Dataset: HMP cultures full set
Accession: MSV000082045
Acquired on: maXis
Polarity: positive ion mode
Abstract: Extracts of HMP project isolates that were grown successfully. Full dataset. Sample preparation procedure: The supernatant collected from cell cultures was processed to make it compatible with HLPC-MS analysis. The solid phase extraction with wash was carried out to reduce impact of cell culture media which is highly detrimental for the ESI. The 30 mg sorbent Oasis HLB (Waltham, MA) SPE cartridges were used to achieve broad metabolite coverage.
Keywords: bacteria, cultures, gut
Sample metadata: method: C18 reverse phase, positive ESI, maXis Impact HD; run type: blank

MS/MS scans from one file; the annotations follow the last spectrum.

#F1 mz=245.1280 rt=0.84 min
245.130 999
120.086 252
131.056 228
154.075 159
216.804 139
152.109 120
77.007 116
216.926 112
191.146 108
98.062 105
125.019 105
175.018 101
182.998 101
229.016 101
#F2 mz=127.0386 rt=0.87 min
127.039 999 C6H7O3+ (precursor)
109.029 481 C6H5O2+
84.960 369
108.058 48
82.061 43
125.025 37
108.024 28
121.035 24
109.979 16
#F3 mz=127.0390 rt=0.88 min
127.038 999 C6H7O3+ (precursor)
109.029 567 C6H5O2+
84.959 432
108.040 142
81.032 77 C5H5O+
85.962 47
82.054 46
107.023 46
99.048 42
84.886 33
108.064 32
110.031 32
#F4 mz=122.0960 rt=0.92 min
105.069 999 C8H9+
122.095 237
79.055 160 C6H7+
105.033 81
81.071 48 C6H9+
91.021 45
119.014 45
79.020 38
99.947 38
108.955 31
#F5 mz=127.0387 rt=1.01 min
127.039 999 C6H7O3+ (precursor)
109.029 550 C6H5O2+
84.961 175
81.035 102
82.064 51
108.021 47
108.046 47
114.043 34
89.963 18
102.980 11

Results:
F1 (245.1280): Not annotated.
F2 (127.0386): Composition C6H7O3+; not identified further.
F3 (127.0390): Composition C6H7O3+; not identified further.
F4 (122.0960): Composition C8H12N+; not identified further.
F5 (127.0387): Composition C6H7O3+; not identified further.
